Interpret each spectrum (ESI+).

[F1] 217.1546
major, >20%	84.0808 [C5H10N+ loss of C5H11NO3]	86.0965 [C5H12N+ loss of C5H9NO3]	146.1175 [C7H16NO2+ loss of C3H5NO]	157.1335 [C8H17N2O+ loss of C2H4O2]
minor, <20%	72.0810 [C4H10N+ loss of C6H11NO3]	134.0811 [C5H12NO3+ loss of C5H9N]	144.0806	145.0758	147.1210	182.1173 [C10H16NO2+ loss of H2O + NH3]	194.9432	200.1279 [C10H18NO3+ loss of NH3]	217.1552 [C10H21N2O3+ (precursor)]
Call: Likely formula C10H20N2O3 ([M+H]+, ion C10H21N2O3+). Likely class: Carboxylic acids and derivatives. Eluted at 105 s.
Ranked candidates for C10H20N2O3 [M+H]+: COC(=O)C(CC(C)C)NC(=O)C(C)N (in silico): 7% | CCC(C)C(NC(=O)C(C)N)C(=O)OC (in silico): 3% | other: 90%

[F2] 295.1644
major, >20%	72.0810 [C4H10N+]	114.0914 [C6H12NO+ loss of C9H11NO3]	123.0440 [C7H7O2+ loss of C8H16N2O2]	131.1179 [C6H15N2O+ loss of C9H8O3]	136.0757 [C8H10NO+ loss of C7H13NO3]	295.1642 [C15H23N2O4+ (precursor)]
minor, <20%	70.0654 [C4H8N+]	72.0446	84.0809 [C5H10N+]	86.0965 [C5H12N+]	113.1072 [C6H13N2+ loss of C9H10O4]	119.0490 [C8H7O+ loss of C7H16N2O3]	137.0791	139.0390 [C7H7O3+ loss of C8H16N2O]	165.0544	181.0492	235.1441	236.1281 [C13H18NO3+ loss of C2H5NO]	253.1548 [C13H21N2O3+ loss of C2H2O]	277.1538
Call: Likely formula C15H22N2O4 ([M+H]+, ion C15H23N2O4+). Likely class: Phenols. Eluted at 104 s.
Ranked candidates for C15H22N2O4 [M+H]+: CC(=O)NCCCCNC(=O)CCc1ccc(O)c(O)c1 (in silico): 22% | other: 78%

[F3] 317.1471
major, >20%	72.0810 [C4H10N+]	159.1128 [C7H15N2O2+ loss of C8H7NaO2]	173.1285 [C8H17N2O2+ loss of C7H5NaO2]	317.1469 [C15H22N2NaO4+ (precursor)]
minor, <20%	55.0548 [C4H7+]	60.0448 [C2H6NO+]	70.0654 [C4H8N+]	81.0334 [C5H5O+]	84.0809 [C5H10N+]	86.0964 [C5H12N+]	87.0552 [C3H7N2O+]	110.0709	114.0912 [C6H12NO+]	116.0706 [C5H10NO2+]	120.0809	128.1067 [C7H14NO+ loss of C8H8NNaO3]	130.0861	132.1017 [C6H14NO2+ loss of C9H8NNaO2]	150.0772	171.1492 [C9H19N2O+ loss of C6H3NaO3]	172.1519	187.1076 [C8H15N2O3+ loss of C7H7NaO]	199.1441 [C10H19N2O2+ loss of C5H3NaO2]	199.1799	201.1229 [C9H17N2O3+ loss of C6H5NaO]	210.1340	299.1028	301.1060
Call: Likely formula C15H22N2O4 ([M+Na]+, ion C15H22N2NaO4+). Likely class: Phenols. This ion alone may not settle the call. Eluted at 103 s.

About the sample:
Source: Homo sapiens
Acquired on: Q Exactive
Study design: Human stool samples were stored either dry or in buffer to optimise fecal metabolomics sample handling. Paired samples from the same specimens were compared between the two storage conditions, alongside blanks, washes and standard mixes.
Material: stool
Treatment: stored dry (no buffer)
Method: C18 RP UHPLC positive, Q Exactive
Project: Neurogerm Core buffer-stored samples.
Tags: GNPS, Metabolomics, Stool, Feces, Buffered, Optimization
